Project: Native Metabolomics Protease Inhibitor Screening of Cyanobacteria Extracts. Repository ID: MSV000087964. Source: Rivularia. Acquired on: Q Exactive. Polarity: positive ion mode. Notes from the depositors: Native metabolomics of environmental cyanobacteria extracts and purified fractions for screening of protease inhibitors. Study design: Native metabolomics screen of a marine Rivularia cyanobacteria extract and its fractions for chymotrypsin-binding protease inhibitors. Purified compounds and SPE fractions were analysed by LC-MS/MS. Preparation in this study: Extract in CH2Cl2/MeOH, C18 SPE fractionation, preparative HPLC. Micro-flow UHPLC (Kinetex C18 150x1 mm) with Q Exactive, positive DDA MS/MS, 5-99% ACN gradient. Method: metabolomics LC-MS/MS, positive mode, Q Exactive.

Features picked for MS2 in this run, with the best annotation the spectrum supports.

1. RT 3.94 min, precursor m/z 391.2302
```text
[177.0883,90]
[207.0989,100]
[225.1095,1]
[239.1255,1]
[253.1404,5] C9H21N2O6+
[269.1355,10]
[283.1512,76]
[301.1617,14] C11H21N6O4+ (loss of C4H10O2)
[329.1931,3] C13H25N6O4+ (loss of C2H6O2)
[345.1881,2]
[359.2034,5] C14H27N6O5+ (loss of CH4O)
[377.2142,12] C14H29N6O6+ (loss of CH2)
```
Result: C15H30N6O6, seen as [M+H]+. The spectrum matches Hexa(methoxymethyl)melamine, COCN(COC)c1nc(N(COC)COC)nc(N(COC)COC)n1 (MSI level 2). Belongs to Organic nitrogen compounds / Organonitrogen compounds.

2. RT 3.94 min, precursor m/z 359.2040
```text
[177.0883,100]
[207.0989,68] C7H15N2O5+
[253.1408,4] C10H17N6O2+
[283.1512,21] C11H19N6O3+ (loss of C3H8O2)
[329.1937,1]
```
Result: Composition C14H27N6O5+; not identified further. Class: Organonitrogen compounds.
Structure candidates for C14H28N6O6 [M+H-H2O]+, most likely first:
- COCN(CO)c1nc(N(COC)COC)nc(N(COC)COC)n1, p=0.30
- other, p=0.70

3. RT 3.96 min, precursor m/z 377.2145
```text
[101.0604,1]
[163.0726,33]
[177.0883,78]
[207.0989,100]
[225.1093,2] C7H17N2O6+
[239.1251,18] C8H19N2O6+
[253.1410,5] C9H21N2O6+
[255.1202,3]
[269.1355,44]
[283.1512,54] C11H19N6O3+ (loss of C3H10O3)
[283.1839,1]
[287.1458,4] C10H19N6O4+ (loss of C4H10O2)
[301.1614,10] C11H21N6O4+ (loss of C3H8O2)
[315.1777,7]
[331.1726,2]
[345.1879,7]
[363.1990,11]
```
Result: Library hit: C(OC)N(COC)c1nc(N(CO)COC)nc(N(COC)COC)n1; C14H28N6O6; [M+H]+.

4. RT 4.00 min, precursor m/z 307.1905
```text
[109.0652,4]
[113.0599,1]
[123.0806,7] C8H11O+
[127.0752,5] C7H11O2+
[151.0753,100] C9H11O2+
[163.0751,2]
[171.1162,1]
[175.0751,1]
[189.1273,28] C13H17O+
[207.1379,54] C13H19O2+
[213.1274,4] C15H17O+ (loss of C3H10O3)
[221.1532,2]
[231.1381,3]
[233.1170,4]
[249.1483,8] C15H21O3+ (loss of C3H6O)
[251.1278,9] C14H19O4+ (loss of C4H8)
[271.1698,2]
[289.1797,10] C18H25O3+ (loss of H2O)
[307.1902,66] C18H27O4+ (precursor)
```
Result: Composition C18H27O4+; not identified further.

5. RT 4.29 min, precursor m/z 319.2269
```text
[81.0703,17] C6H9+
[95.0858,15] C7H11+
[109.0652,13] C7H9O+
[109.1017,19] C8H13+
[127.0754,20] C7H11O2+
[127.1119,30] C8H15O+
[137.0954,14]
[157.1011,17] C12H13+
[173.1325,22] C13H17+
[175.1119,17] C12H15O+
[185.1323,16] C14H17+
[197.1322,21]
[201.1275,17] C14H17O+
[203.1424,23]
[213.1276,12]
[213.1639,27] C16H21+
[215.1431,67] C15H19O+
[225.1640,17] C17H21+ (loss of C3H10O3)
[227.1429,19]
[231.1746,18] C16H23O+ (loss of C4H8O2)
[241.1588,18] C17H21O+ (loss of C3H10O2)
[241.1947,17] C18H25+ (loss of C2H6O3)
[243.1742,14] C17H23O+ (loss of C3H8O2)
[259.2062,12] C18H27O+ (loss of C2H4O2)
[265.1946,27] C20H25+ (loss of 3 H2O)
[283.2056,100] C20H27O+ (loss of 2 H2O)
[301.2161,41] C20H29O2+ (loss of H2O)
[319.2276,46] C20H31O3+ (precursor)
```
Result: Composition C20H31O3+; not identified further.

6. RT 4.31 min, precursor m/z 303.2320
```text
[79.0293,5]
[79.0336,3]
[81.0703,5] C6H9+
[93.0699,4] C7H9+
[95.0863,4] C7H11+
[107.0858,4] C8H11+
[109.1013,8] C8H13+
[119.0852,4] C9H11+
[121.1016,5] C9H13+
[127.1117,7] C8H15O+
[135.0803,9] C9H11O+
[135.1169,3] C10H15+
[145.1009,11] C11H13+
[159.1165,6] C12H15+
[163.1117,4] C11H15O+
[173.1332,3] C13H17+
[197.1321,3]
[199.1478,10] C15H19+
[201.1633,4] C15H21+
[211.1483,5]
[215.1801,3] C16H23+ (loss of C4H8O2)
[217.1583,12] C15H21O+ (loss of C5H10O)
[227.0353,3]
[229.1590,3] C16H21O+ (loss of C4H10O)
[267.2106,5] C20H27+ (loss of 2 H2O)
[285.1917,4]
[285.2210,22] C20H29O+ (loss of H2O)
[303.2313,100] C20H31O2+ (precursor)
```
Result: Composition C20H31O2+; not identified further.

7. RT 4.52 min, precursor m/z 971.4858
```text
[91.9510,3]
[107.9446,2]
[120.0810,45] C8H10N+
[140.1070,32] C8H14NO+
[150.0914,99] C9H12NO+
[158.0965,9] C11H12N+
[168.1019,38] C9H14NO2+
[179.0814,5] C9H11N2O2+
[187.1230,21] C12H15N2+
[215.1180,62] C13H15N2O+
[223.1435,8]
[241.1552,3]
[243.1127,88] C14H15N2O2+
[251.1399,7] C13H19N2O3+
[269.1495,27]
[295.1656,11] C15H23N2O4+
[298.1545,7]
[308.1277,7]
[326.1495,10]
[334.1766,8] C17H24N3O4+
[417.2128,27]
[420.1918,100]
[435.2235,27]
[503.2298,13]
[537.2748,3]
[703.3502,3]
[729.3849,3]
[971.4877,57] C50H67N8O12+ (precursor)
```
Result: C50H67N8O12+; most likely C50H66N8O12 as [M+H]+. No structure assigned. Class: Peptidomimetics.

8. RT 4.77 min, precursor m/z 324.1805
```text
[79.0549,32] C6H7+
[91.0548,44] C7H7+
[95.0493,23] C6H7O+
[105.0341,33] C7H5O+
[105.0704,42] C8H9+
[107.0494,32] C7H7O+
[109.0652,54] C7H9O+
[117.0703,53] C9H9+
[119.0493,21] C8H7O+
[123.0808,27] C8H11O+
[129.0699,35] C10H9+
[131.0492,70] C9H7O+
[131.0857,40] C10H11+
[133.0645,32] C9H9O+
[135.0806,33] C9H11O+
[143.0854,26] C11H11+
[145.0647,33] C10H9O+
[145.1014,30] C11H13+
[153.0909,24] C9H13O2+
[155.0854,21] C12H11+
[157.1011,27] C12H13+
[163.0753,22] C10H11O2+
[173.0961,23] C12H13O+
[183.1169,21] C14H15+
[185.0961,48]
[187.1113,23] C13H15O+
[229.1224,87] C15H17O2+ (loss of C2H9NO3)
[247.1328,100] C15H19O3+ (loss of C2H7NO2)
```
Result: C17H26NO5+; most likely C17H22O5 as [M+NH4]+. No structure assigned.

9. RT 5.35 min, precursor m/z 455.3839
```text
[88.0762,1] C4H10NO+
[112.0758,1] C6H10NO+
[116.0708,12] C5H10NO2+
[158.0812,5] C7H12NO3+
[378.2999,4] C23H40NO3+ (loss of C3H11NO)
[396.3107,11] C23H42NO4+ (loss of C3H9N)
[455.3843,100] C26H51N2O4+ (precursor)
```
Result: Composition C26H51N2O4+; not identified further. Class: Carboxylic acids and derivatives.

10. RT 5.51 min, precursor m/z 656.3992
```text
[78.9508,7]
[78.9548,9]
[78.9588,9]
[89.0603,41] C4H9O2+
[103.0550,6] C8H7+
[105.0702,31] C8H9+
[121.0651,31] C8H9O+
[131.0856,7] C10H11+
[133.0861,38] C6H13O3+
[167.0803,5]
[174.0887,6]
[177.1125,12] C8H17O4+
[269.1531,9] C18H21O2+
[315.8126,16]
[315.8440,12]
[639.3725,26] C34H55O11+ (loss of NH3)
[656.3992,100] C34H58NO11+ (precursor)
```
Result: C34H58NO11+; most likely C34H54O11 as [M+NH4]+. No structure assigned.
Structure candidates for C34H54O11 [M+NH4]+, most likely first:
- CC(c1ccccc1)c1ccc(OCCOCCOCCOCCOCCOCCOCCOCCOCCOCCO)cc1 (in silico), p=0.11
- other, p=0.89

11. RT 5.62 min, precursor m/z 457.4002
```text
[88.0764,1] C4H10NO+
[112.0759,1] C6H10NO+
[116.0709,11] C5H10NO2+
[158.0812,6] C7H12NO3+
[380.3158,4] C23H42NO3+ (loss of C3H11NO)
[398.3264,11] C23H44NO4+ (loss of C3H9N)
[457.4001,100] C26H53N2O4+ (precursor)
```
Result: Composition C26H53N2O4+; not identified further.

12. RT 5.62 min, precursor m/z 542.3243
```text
[86.0970,9] C5H12N+
[104.1074,78] C5H14NO+
[125.0001,3]
[127.1114,1]
[184.0734,89] C5H15NO4P+
[199.1695,1]
[214.0385,1]
[221.1530,3]
[221.8799,1]
[315.7959,1]
[315.8268,2]
[471.3457,1]
[483.2825,3]
[489.3560,1]
[507.3687,11]
[524.3127,11] C28H47NO6P+ (loss of H2O)
[542.3241,100] C28H49NO7P+ (precursor)
```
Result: lysophosphatidylcholine; LPC 20:5; C28H48NO7P; [M+H]+.

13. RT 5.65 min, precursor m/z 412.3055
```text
[91.0547,23] C7H7+
[93.0707,18] C7H9+
[117.0703,18] C9H9+
[119.0858,20] C9H11+
[131.0855,17] C10H11+
[133.1014,48] C10H13+
[139.0754,52] C8H11O2+
[143.0854,25] C11H11+
[145.1012,17] C11H13+
[147.1167,22] C11H15+
[157.0874,19] C8H13O3+
[157.1014,18] C12H13+
[159.1169,17] C12H15+
[161.0961,100] C11H13O+
[179.1064,51] C11H15O2+
[183.1169,18] C14H15+
[189.1272,24] C13H17O+
[197.1170,22] C11H17O3+
[199.1326,34] C11H19O3+
[201.1270,21] C14H17O+
[239.1628,43]
[263.1800,27]
[281.1889,44]
[299.2006,89] C20H27O2+
[317.2109,29] C20H29O3+ (loss of C3H13NO2)
[341.2466,35] C23H33O2+ (loss of H9NO3)
[359.2583,32] C23H35O3+ (loss of 2 H2O + NH3)
[377.2703,18] C23H37O4+ (loss of H2O + NH3)
```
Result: C23H42NO5+; most likely C23H38O5 as [M+NH4]+. No structure assigned. Class: Fatty Acyls.

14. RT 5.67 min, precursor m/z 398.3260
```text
[81.0704,4] C6H9+
[85.0290,11] C4H5O2+
[95.0858,4] C7H11+
[97.0653,4] C6H9O+
[107.0859,4] C8H11+
[112.0759,4] C6H10NO+
[116.0709,15] C5H10NO2+
[117.0701,5] C9H9+
[119.0855,6] C9H11+
[133.1009,6] C10H13+
[139.0752,6] C8H11O2+
[145.0859,5] C7H13O3+
[145.1014,5] C11H13+
[158.0810,24] C7H12NO3+
[161.0962,34] C11H13O+
[183.1170,5] C14H15+
[193.1227,6] C12H17O2+
[201.1274,5] C14H17O+
[263.1801,5]
[281.1904,5]
[313.2161,10]
[315.7936,4]
[315.8245,6]
[317.2463,4]
[335.2209,7]
[335.2589,4] C21H35O3+ (loss of C2H9NO)
[380.3163,11] C23H42NO3+ (loss of H2O)
[398.3299,100] C23H44NO4+ (precursor)
```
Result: Tentative composition C23H44NO4+.

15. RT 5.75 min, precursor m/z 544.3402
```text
[86.0968,8] C5H12N+
[91.9509,2]
[104.1073,24] C5H14NO+
[124.9997,3]
[184.0734,100] C5H15NO4P+
[224.1131,1]
[407.4166,2]
[441.2955,2]
[509.3783,3]
[526.3305,8] C28H49NO6P+ (loss of H2O)
[544.3397,63] C28H51NO7P+ (precursor)
```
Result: lysophosphatidylcholine; LPC 20:4; C28H50NO7P; [M+H]+.

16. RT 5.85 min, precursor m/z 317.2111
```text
[81.0705,30] C6H9+
[91.0546,12] C7H7+
[93.0702,16] C7H9+
[95.0860,34] C7H11+
[105.0701,23] C8H9+
[107.0857,14] C8H11+
[109.1014,42] C8H13+
[117.0701,20] C9H9+
[119.0858,14] C9H11+
[123.1170,76] C9H15+
[129.0698,19] C10H9+
[131.0854,20] C10H11+
[133.1009,15] C10H13+
[143.0857,14] C11H11+
[145.1006,25]
[147.1170,14] C11H15+
[149.1326,18] C11H17+
[157.1010,20] C12H13+
[159.1163,15]
[161.1323,12] C12H17+
[163.0756,20] C10H11O2+
[171.1165,14] C13H15+
[197.1325,14] C15H17+
[243.1379,15] C16H19O2+ (loss of C4H10O)
[253.1953,26] C19H25+ (loss of CH2O2 + H2O)
[281.1891,21]
[299.2005,85] C20H27O2+ (loss of H2O)
[317.2107,100] C20H29O3+ (precursor)
```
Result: Composition C20H29O3+; not identified further.

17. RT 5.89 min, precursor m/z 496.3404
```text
[86.0970,8] C5H12N+
[104.1074,67] C5H14NO+
[124.9997,2]
[184.0734,79] C5H15NO4P+
[258.1110,1]
[313.2732,2]
[419.2567,1]
[478.3297,12] C24H49NO6P+ (loss of H2O)
[496.3399,100] C24H51NO7P+ (precursor)
```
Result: Lipid: LPC 16:0 (C24H50NO7P, [M+H]+).

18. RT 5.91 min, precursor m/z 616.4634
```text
[83.0863,1]
[85.1017,11] C6H13+
[87.0447,7] C4H7O2+
[89.0603,71] C4H9O2+
[97.1014,1]
[99.1176,2]
[100.1128,4]
[109.1018,3] C8H13+
[117.0913,6] C6H13O2+
[131.0707,3]
[133.0860,53] C6H13O3+
[135.1031,1]
[141.1639,2]
[163.1725,1]
[175.0973,1]
[177.1123,17] C8H17O4+
[221.1383,4] C10H21O5+
[259.1180,1]
[261.1952,1]
[273.2439,3] C16H33O3+
[283.1759,2]
[309.1918,1]
[415.2553,2]
[443.1676,4]
[459.2819,7] C20H43O11+
[459.3394,1]
[599.4370,19] C30H63O11+ (loss of NH3)
[616.4648,100] C30H66NO11+ (precursor)
```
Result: Composition C30H66NO11+; not identified further. Class: Organooxygen compounds.

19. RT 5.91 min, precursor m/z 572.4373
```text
[83.0862,1]
[85.1018,13] C6H13+
[87.0447,5] C4H7O2+
[89.0603,81] C4H9O2+
[99.1172,2]
[100.1125,10]
[101.1160,2]
[117.0911,4] C6H13O2+
[120.0812,2]
[131.0706,3] C6H11O3+
[133.0861,68] C6H13O3+
[141.1638,3] C10H21+
[161.1172,1]
[175.0967,2]
[177.1122,22] C8H17O4+
[221.1383,6] C10H21O5+
[239.1495,2]
[273.2431,3]
[283.1762,3]
[309.1912,1]
[315.7827,1]
[327.2015,3]
[371.2289,2]
[415.2539,16] C18H39O10+
[443.1696,3]
[444.1709,8]
[555.4110,27] C28H59O10+ (loss of NH3)
[572.4372,100] C28H62NO10+ (precursor)
```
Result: Composition C28H62NO10+; not identified further. Class: Organooxygen compounds.

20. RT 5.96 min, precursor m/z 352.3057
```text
[85.1018,7] C6H13+
[89.0603,44]
[107.0708,4]
[133.0860,27]
[151.0965,5] C6H15O4+
[177.1121,6]
[195.1228,100] C8H19O5+
[315.7669,1]
[315.8008,1]
[335.2790,58] C18H39O5+ (loss of NH3)
```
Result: C18H42NO5+; most likely C18H38O5 as [M+NH4]+. No structure assigned. Class: Organooxygen compounds.
Structure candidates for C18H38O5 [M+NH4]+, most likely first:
- 2-[2-[2-(2-decoxyethoxy)ethoxy]ethoxy]ethanol, CCCCCCCCCCOCCOCCOCCOCCO, p=0.37
- 2-[2-[2-[2-(8-methylnonoxy)ethoxy]ethoxy]ethoxy]ethanol, CC(C)CCCCCCCOCCOCCOCCOCCO, p=0.05
- other, p=0.58
